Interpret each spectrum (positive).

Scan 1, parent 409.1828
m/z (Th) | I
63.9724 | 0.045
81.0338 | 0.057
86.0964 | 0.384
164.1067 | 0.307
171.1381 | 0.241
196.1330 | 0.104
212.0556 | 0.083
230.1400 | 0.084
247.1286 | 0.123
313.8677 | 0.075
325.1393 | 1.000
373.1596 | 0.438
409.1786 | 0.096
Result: Ion C16H29N2O10+, likely [M+H]+ of C16H28N2O10; structure open. Likely class: Carboxylic acids and derivatives. Confidence 0.95. RT = 0.4 min.
Annotated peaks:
- 81.0338 C5H5O+
- 86.0964 C5H12N+
- 164.1067 C10H14NO+
- 171.1381 C10H19O2+
- 196.1330 C11H18NO2+
- 212.0556 C9H10NO5+
- 247.1286 C10H19N2O5+
- 325.1393 C15H21N2O6+ (loss of CH8O4)
- 373.1596 C16H25N2O8+ (loss of 2 H2O)
- 409.1786 C16H29N2O10+ (precursor)
Ranked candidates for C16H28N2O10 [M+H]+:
- 24% N-(1-deoxyfructos-1-yl)-isoleucyl-aspartate, CCC(C)C(NCC1(O)OCC(O)C(O)C1O)C(=O)NC(CC(=O)O)C(=O)O
- 4% CC(C)CC(NCC(=O)C(O)C(O)C(O)CO)C(=O)NC(CC(=O)O)C(=O)O (in silico)
- 72% something else

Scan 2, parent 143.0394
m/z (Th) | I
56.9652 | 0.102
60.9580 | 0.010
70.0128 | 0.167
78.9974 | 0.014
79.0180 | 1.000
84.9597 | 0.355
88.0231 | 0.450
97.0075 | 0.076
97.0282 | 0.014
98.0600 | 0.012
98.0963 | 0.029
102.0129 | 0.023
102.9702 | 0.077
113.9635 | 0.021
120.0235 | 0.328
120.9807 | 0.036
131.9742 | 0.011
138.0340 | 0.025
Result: Unknown. RT = 2.1 min

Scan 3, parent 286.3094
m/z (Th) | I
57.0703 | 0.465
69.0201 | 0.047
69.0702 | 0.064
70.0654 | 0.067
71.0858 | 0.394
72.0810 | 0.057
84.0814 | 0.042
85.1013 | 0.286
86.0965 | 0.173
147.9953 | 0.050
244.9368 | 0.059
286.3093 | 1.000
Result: Ion C18H40NO+, likely [M+H]+ of C18H39NO; structure open. Confidence 0.94. RT = 2.4 min.
Annotated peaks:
- 57.0703 C4H9+
- 69.0702 C5H9+
- 70.0654 C4H8N+
- 71.0858 C5H11+
- 72.0810 C4H10N+
- 84.0814 C5H10N+
- 85.1013 C6H13+
- 86.0965 C5H12N+
- 286.3093 C18H40NO+ (precursor)

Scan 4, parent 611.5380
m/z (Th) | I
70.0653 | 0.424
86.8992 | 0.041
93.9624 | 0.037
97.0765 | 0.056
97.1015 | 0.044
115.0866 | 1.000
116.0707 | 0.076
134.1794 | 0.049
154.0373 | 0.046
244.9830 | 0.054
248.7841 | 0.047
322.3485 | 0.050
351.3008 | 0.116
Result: Ion C36H71N2O5+, likely [M+H]+ of C36H70N2O5; structure open. Likely class: Carboxylic acids and derivatives. Confidence 0.95. RT = 2.5 min.
Annotated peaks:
- 70.0653 C4H8N+
- 97.0765 C5H9N2+
- 97.1015 C7H13+
- 115.0866 C5H11N2O+
- 116.0707 C5H10NO2+
- 351.3008 C21H39N2O2+
Ranked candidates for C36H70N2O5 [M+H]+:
- 8% CCCCCCCCCCCCCC(CC(=O)NC(CCCN)C(=O)O)OC(=O)CCCCCCCCCCCC(C)C (in silico)
- 3% CC(C)CCCCCCCCCCCC(=O)OC(CCCCCCCCCCC(C)C)CC(=O)NC(CCCN)C(=O)O (in silico)
- 89% something else

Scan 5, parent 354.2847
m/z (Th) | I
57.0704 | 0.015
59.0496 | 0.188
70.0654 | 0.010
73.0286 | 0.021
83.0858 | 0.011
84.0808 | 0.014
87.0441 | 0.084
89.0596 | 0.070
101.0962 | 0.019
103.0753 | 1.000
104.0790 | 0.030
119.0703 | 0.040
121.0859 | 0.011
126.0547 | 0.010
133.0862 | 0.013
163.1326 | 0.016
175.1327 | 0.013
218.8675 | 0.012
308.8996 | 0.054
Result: Ion C17H40NO6+, likely [M+NH4]+ of C17H36O6; structure open. Likely class: Organooxygen compounds. Confidence 0.94. RT = 2.5 min.
Annotated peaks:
- 59.0496 C3H7O+
- 87.0441 C4H7O2+
- 89.0596 C4H9O2+
- 103.0753 C5H11O2+
- 119.0703 C5H11O3+
Ranked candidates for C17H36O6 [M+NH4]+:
- 34% CCCCOCCOCCOCOCCOCCOCCCC
- 66% something else

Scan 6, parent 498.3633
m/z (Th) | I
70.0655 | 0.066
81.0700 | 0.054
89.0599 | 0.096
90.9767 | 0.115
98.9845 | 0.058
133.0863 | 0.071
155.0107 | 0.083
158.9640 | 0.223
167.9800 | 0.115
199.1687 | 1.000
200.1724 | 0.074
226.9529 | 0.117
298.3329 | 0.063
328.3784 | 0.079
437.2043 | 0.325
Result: Ion C24H52NO9+, likely [M+NH4]+ of C24H48O9; structure open. Likely class: Fatty Acyls. Confidence 0.98. RT = 2.5 min.
Annotated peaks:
- 81.0700 C6H9+
- 89.0599 C4H9O2+
- 133.0863 C6H13O3+
- 199.1687 C12H23O2+
Ranked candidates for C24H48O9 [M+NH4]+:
- 50% CCCCCCCCCC(=O)OCCOCCOCCOCCOCCOCCOCCO
- 50% something else

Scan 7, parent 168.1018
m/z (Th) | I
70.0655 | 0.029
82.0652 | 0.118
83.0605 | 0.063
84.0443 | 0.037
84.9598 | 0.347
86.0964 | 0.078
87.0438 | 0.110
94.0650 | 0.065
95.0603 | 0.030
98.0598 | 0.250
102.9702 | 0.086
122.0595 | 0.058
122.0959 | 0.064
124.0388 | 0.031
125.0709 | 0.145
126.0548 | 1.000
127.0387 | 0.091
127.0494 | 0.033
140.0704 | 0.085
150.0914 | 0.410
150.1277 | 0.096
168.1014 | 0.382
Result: Ion formula C9H14NO2+; adduct and structure open. Confidence 0.99. RT = 2.5 min.
Annotated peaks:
- 82.0652 C5H8N+ (loss of C4H6O2)
- 86.0964 C5H12N+ (loss of C4H2O2)
- 87.0438 C4H7O2+ (loss of C5H7N)
- 94.0650 C6H8N+ (loss of C3H6O2)
- 98.0598 C5H8NO+ (loss of C4H6O)
- 122.0595 C7H8NO+ (loss of C2H6O)
- 122.0959 C8H12N+ (loss of CH2O2)
- 126.0548 C6H8NO2+ (loss of C3H6)
- 140.0704 C7H10NO2+ (loss of C2H4)
- 150.0914 C9H12NO+ (loss of H2O)
- 168.1014 C9H14NO2+ (precursor)

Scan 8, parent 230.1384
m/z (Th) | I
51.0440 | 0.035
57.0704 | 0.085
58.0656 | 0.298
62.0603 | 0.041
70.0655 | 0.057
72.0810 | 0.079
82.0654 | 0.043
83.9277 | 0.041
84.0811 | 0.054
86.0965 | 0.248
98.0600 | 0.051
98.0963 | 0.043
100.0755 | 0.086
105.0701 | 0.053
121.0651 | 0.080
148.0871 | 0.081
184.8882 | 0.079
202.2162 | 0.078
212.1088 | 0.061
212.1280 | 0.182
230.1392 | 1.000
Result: Best ion formula, uncertain: C11H20NO4+. Confidence 0.90. RT = 2.5 min.
Annotated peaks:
- 57.0704 C4H9+
- 58.0656 C3H8N+
- 62.0603 C2H8NO+
- 70.0655 C4H8N+
- 72.0810 C4H10N+
- 82.0654 C5H8N+
- 84.0811 C5H10N+
- 86.0965 C5H12N+
- 98.0600 C5H8NO+
- 98.0963 C6H12N+
- 100.0755 C5H10NO+
- 105.0701 C8H9+
- 121.0651 C8H9O+
- 212.1280 C11H18NO3+ (loss of H2O)
- 230.1392 C11H20NO4+ (precursor)

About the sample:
MS platform: Q Exactive
Study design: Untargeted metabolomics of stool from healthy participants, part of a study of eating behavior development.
Method: C18 RP-UHPLC, Q Exactive, positive mode
Run type: blank
Project: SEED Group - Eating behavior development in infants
